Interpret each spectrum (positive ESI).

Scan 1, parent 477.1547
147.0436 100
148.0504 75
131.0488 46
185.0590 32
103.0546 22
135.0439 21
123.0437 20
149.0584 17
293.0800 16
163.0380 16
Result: Composition C27H25O8+; not identified further. Observed at 4.7 min.
Peaks:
103.0546: C8H7+
123.0437: C7H7O2+
131.0488: C9H7O+
135.0439: C8H7O2+
147.0436: C9H7O2+
163.0380: C9H7O3+
185.0590: C12H9O2+
293.0800: C18H13O4+ (C9H12O4 lost)

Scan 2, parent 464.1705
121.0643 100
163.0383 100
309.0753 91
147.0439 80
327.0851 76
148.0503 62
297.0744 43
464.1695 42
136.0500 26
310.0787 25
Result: Likely formula C26H25NO7 ([M+H]+, ion C26H26NO7+). Observed at 4.7 min.
Peaks:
121.0643: C8H9O+
147.0439: C9H7O2+
163.0383: C9H7O3+
309.0753: C18H13O5+ (C8H13NO2 lost)
327.0851: C18H15O6+ (C8H11NO lost)
464.1695: C26H26NO7+ (precursor)
Possible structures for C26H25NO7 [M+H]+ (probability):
O=C(C=Cc1ccc2c(c1)OC(CO)C(c1ccc(O)c(O)c1)O2)NCCc1ccc(O)cc1 (in silico) 12%
O=C(C=Cc1ccc2c(c1)OC(c1ccc(O)c(O)c1)C(CO)O2)NCCc1ccc(O)cc1 (in silico) 5%
other 83%

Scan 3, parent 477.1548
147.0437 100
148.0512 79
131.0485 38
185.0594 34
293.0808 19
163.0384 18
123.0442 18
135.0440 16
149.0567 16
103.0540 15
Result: Composition C27H25O8+; not identified further. Observed at 4.8 min.
Peaks:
103.0540: C8H7+
123.0442: C7H7O2+
131.0485: C9H7O+
135.0440: C8H7O2+
147.0437: C9H7O2+
148.0512: C9H8O2+•
163.0384: C9H7O3+
185.0594: C12H9O2+
293.0808: C18H13O4+ (C9H12O4 lost)

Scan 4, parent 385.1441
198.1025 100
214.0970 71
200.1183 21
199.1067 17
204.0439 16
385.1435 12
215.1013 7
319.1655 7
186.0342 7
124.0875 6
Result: Likely formula C18H20N6O2S ([M+H]+, ion C18H21N6O2S+). Class: Benzene and substituted derivatives. Observed at 5.0 min.
Peaks:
124.0875: C6H10N3+
200.1183: C12H14N3+ (C6H7N3O2S lost)
214.0970: C12H12N3O+ (C6H9N3OS lost)
319.1655: C18H19N6+ (H2O2S lost)
385.1435: C18H21N6O2S+ (precursor)
Possible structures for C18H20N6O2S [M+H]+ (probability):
Cc1cc(C)nc(Nc2ccc(S(=O)(=O)Nc3nc(C)cc(C)n3)cc2)n1 (in silico) 23%
other 77%

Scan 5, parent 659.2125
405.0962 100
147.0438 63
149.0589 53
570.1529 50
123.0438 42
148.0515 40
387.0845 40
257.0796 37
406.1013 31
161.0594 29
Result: Likely formula C36H34O12 ([M+H]+, ion C36H35O12+). Class: Furanoid lignans. Observed at 5.0 min.
Peaks:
123.0438: C7H7O2+
147.0438: C9H7O2+
148.0515: C9H8O2+•
149.0589: C9H9O2+
161.0594: C10H9O2+
405.0962: C23H17O7+
570.1529: C32H26O10+•
Possible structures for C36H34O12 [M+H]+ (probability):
OCC1Oc2cc(C3OCC4C(c5ccc6c(c5)OC(CO)C(c5ccc(O)c(O)c5)O6)OCC34)ccc2OC1c1ccc(O)c(O)c1 8%
OCC1Oc2ccc(C3OCC4C(c5ccc6c(c5)OC(c5ccc(O)c(O)c5)C(CO)O6)OCC34)cc2OC1c1ccc(O)c(O)c1 5%
OCC1Oc2cc(C3OCC4C(c5ccc6c(c5)OC(c5ccc(O)c(O)c5)C(CO)O6)OCC34)ccc2OC1c1ccc(O)c(O)c1 (in silico) 3%
other 84%

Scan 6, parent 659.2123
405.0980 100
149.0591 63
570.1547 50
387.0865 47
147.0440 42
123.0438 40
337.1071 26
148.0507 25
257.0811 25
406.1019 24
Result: Likely formula C36H34O12 ([M+H]+, ion C36H35O12+). Class: Furanoid lignans. Observed at 5.1 min.
Peaks:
123.0438: C7H7O2+
147.0440: C9H7O2+
149.0591: C9H9O2+
257.0811: C15H13O4+
337.1071: C20H17O5+
387.0865: C23H15O6+
405.0980: C23H17O7+
Possible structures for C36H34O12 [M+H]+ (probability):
OCC1Oc2cc(C3OCC4C(c5ccc6c(c5)OC(CO)C(c5ccc(O)c(O)c5)O6)OCC34)ccc2OC1c1ccc(O)c(O)c1 8%
OCC1Oc2ccc(C3OCC4C(c5ccc6c(c5)OC(c5ccc(O)c(O)c5)C(CO)O6)OCC34)cc2OC1c1ccc(O)c(O)c1 5%
OCC1Oc2cc(C3OCC4C(c5ccc6c(c5)OC(c5ccc(O)c(O)c5)C(CO)O6)OCC34)ccc2OC1c1ccc(O)c(O)c1 (in silico) 3%
other 84%

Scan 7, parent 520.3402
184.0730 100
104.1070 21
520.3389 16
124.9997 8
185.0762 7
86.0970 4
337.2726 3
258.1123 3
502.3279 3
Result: lysophosphatidylcholine; LPC 18:2; C26H50NO7P; [M+H]+. The chain is known only by its carbons and double bonds. Observed at 6.8 min.
Peaks:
86.0970: C5H12N+
104.1070: C5H14NO+
124.9997: C2H6O4P+
184.0730: C5H15NO4P+
520.3389: C26H51NO7P+ (precursor)

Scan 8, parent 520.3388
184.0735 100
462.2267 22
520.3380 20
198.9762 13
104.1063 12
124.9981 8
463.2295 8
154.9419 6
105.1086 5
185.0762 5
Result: lysophosphatidylcholine; LPC 18:2; C26H50NO7P; [M+H]+. Observed at 6.9 min.
Peaks:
104.1063: C5H14NO+
184.0735: C5H15NO4P+
520.3380: C26H51NO7P+ (precursor)

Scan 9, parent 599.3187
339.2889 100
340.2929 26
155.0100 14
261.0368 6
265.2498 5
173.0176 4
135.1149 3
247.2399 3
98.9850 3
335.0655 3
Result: Likely formula C27H51O12P ([M+H]+, ion C27H52O12P+). Class: Glycerophospholipids. Observed at 6.9 min.
Peaks:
155.0100: C3H8O5P+
261.0368: C6H14O9P+
339.2889: C21H39O3+

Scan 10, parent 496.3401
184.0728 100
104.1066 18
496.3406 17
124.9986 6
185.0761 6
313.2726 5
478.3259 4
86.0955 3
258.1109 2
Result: LPC 16:0, C24H50NO7P, [M+H]+; lysophosphatidylcholine by its class-specific fragments. The spectrum gives chain length, not branching or attachment site. Observed at 7.0 min.
Peaks:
104.1066: C5H14NO+
184.0728: C5H15NO4P+
313.2726: C19H37O3+ (C5H14NO4P lost)
496.3406: C24H51NO7P+ (precursor)

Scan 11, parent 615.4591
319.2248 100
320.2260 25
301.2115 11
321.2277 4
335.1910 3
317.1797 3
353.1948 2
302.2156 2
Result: Composition C36H64NaO6+; not identified further. Class: Fatty Acyls. Observed at 7.1 min.
Peaks:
319.2248: C18H32NaO3+

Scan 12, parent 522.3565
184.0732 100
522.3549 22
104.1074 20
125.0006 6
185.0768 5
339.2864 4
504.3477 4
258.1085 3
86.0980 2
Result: Lipid: LPC 18:1 (C26H52NO7P, [M+H]+). Double-bond position and branching are not determined. Observed at 7.2 min.
Peaks:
104.1074: C5H14NO+
125.0006: C2H6O4P+
184.0732: C5H15NO4P+
522.3549: C26H53NO7P+ (precursor)

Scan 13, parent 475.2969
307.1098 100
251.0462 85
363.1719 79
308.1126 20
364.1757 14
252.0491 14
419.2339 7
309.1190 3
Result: Likely formula C28H43O4P ([M+H]+, ion C28H44O4P+). Class: Organic phosphoric acids and derivatives. Observed at 8.2 min.
Peaks:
251.0462: C12H12O4P+
307.1098: C16H20O4P+ (C12H24 lost)
363.1719: C20H28O4P+ (C8H16 lost)
419.2339: C24H36O4P+ (C4H8 lost)
Possible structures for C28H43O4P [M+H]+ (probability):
bis(2,4-ditert-butylphenyl) hydrogen phosphate, CC(C)(C)c1ccc(OP(=O)(O)Oc2ccc(C(C)(C)C)cc2C(C)(C)C)c(C(C)(C)C)c1 30%
bis(2,6-ditert-butylphenyl) hydrogen phosphate, CC(C)(C)c1cccc(C(C)(C)C)c1OP(=O)(O)Oc1c(C(C)(C)C)cccc1C(C)(C)C 7%
CC(C)(C)CC(C)(C)c1ccc(OP(=O)(O)Oc2ccc(C(C)(C)CC(C)(C)C)cc2)cc1 4%
bis(3,5-ditert-butylphenyl) hydrogen phosphate, CC(C)(C)c1cc(OP(=O)(O)Oc2cc(C(C)(C)C)cc(C(C)(C)C)c2)cc(C(C)(C)C)c1 3%
other 56%

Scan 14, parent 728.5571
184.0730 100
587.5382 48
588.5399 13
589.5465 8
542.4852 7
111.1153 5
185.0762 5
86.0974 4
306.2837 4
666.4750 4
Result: Composition C41H79NO7P+; not identified further. Class: Glycerophospholipids. Observed at 8.4 min.
Peaks:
184.0730: C5H15NO4P+
587.5382: C39H71O3+ (C2H8NO4P lost)

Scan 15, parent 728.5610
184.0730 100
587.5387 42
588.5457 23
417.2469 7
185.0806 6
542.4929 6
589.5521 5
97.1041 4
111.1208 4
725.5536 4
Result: Composition C41H79NO7P+; not identified further. Class: Glycerophospholipids. Observed at 8.4 min.
Peaks:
184.0730: C5H15NO4P+
185.0806: C9H13O4+
542.4929: C36H64NO2+ (C5H15O5P lost)
587.5387: C39H71O3+ (C2H8NO4P lost)
588.5457: C35H75NO3P+ (C6H4O4 lost)

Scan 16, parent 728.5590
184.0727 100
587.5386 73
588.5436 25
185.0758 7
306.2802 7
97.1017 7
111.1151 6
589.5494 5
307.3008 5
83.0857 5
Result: Composition C41H79NO7P+; not identified further. Class: Glycerophospholipids. Observed at 8.5 min.
Peaks:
83.0857: C6H11+
97.1017: C7H13+
184.0727: C5H15NO4P+
587.5386: C39H71O3+ (C2H8NO4P lost)

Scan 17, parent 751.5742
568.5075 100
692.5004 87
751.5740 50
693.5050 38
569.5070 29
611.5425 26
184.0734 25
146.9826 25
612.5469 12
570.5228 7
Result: [M+Na]+ of SM 36:2;O2, C41H81N2O6P. Observed at 9.0 min.
Peaks:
146.9826: C2H5NaO4P+
692.5004: C38H72NNaO6P+ (C3H9N lost)
751.5740: C41H81N2NaO6P+ (precursor)

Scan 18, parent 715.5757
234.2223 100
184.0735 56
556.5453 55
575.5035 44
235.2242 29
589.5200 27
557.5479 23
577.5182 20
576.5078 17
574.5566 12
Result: Composition C40H80N2O6P+; not identified further. Class: Organic phosphoric acids and derivatives. Observed at 9.7 min.
Peaks:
184.0735: C5H15NO4P+
234.2223: C16H28N+
556.5453: C38H70NO+ (C2H10NO5P lost)
574.5566: C38H72NO2+ (C2H8NO4P lost)

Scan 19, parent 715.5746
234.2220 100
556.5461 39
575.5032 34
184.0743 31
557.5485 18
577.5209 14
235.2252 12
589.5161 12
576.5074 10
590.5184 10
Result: Composition C40H80N2O6P+; not identified further. Class: Organic phosphoric acids and derivatives. Observed at 9.8 min.
Peaks:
234.2220: C16H28N+
556.5461: C38H70NO+ (C2H10NO5P lost)

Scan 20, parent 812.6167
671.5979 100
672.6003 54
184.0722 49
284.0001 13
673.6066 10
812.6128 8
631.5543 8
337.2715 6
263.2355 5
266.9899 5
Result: Composition C46H87NO8P+; not identified further. Class: Glycerophospholipids. Observed at 10.0 min.
Peaks:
184.0722: C9H12O4+•
671.5979: C44H79O4+ (C2H8NO4P lost)
812.6128: C46H87NO8P+ (precursor)

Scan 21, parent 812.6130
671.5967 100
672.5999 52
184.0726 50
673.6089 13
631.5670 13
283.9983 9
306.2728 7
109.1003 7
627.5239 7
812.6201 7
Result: Composition C46H87NO8P+; not identified further. Class: Glycerophospholipids. Observed at 10.2 min.
Peaks:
109.1003: C8H13+
184.0726: C5H15NO4P+
631.5670: C41H75O4+ (C5H12NO4P lost)
671.5967: C44H79O4+ (C2H8NO4P lost)
812.6201: C46H87NO8P+ (precursor)

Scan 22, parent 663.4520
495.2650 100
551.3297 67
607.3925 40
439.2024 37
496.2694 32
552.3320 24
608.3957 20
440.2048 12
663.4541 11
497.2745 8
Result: [M+H]+, C42H63O4P, C(C)(C)(C)c1ccc(OP(=O)(Oc2ccc(C(C)(C)C)cc2C(C)(C)C)Oc2ccc(C(C)(C)C)cc2C(C)(C)C)c(C(C)(C)C)c1, Tris(2,4-di-tert-butylphenyl)phosphate [level 2]. Compound class: Organic phosphoric acids and derivatives. Observed at 11.8 min.
Peaks:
439.2024: C26H32O4P+
495.2650: C30H40O4P+ (C12H24 lost)
551.3297: C34H48O4P+ (C8H16 lost)
607.3925: C38H56O4P+ (C4H8 lost)
663.4541: C42H64O4P+ (precursor)

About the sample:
Source given for the study: food metagenome
Acquired on: maXis
Food source: plant
Extract: ethanol-water (19:1)
Method: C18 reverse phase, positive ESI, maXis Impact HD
Material: Pitaya dried
Data set: GFOP - Food - Italy - Italy plate2
Repository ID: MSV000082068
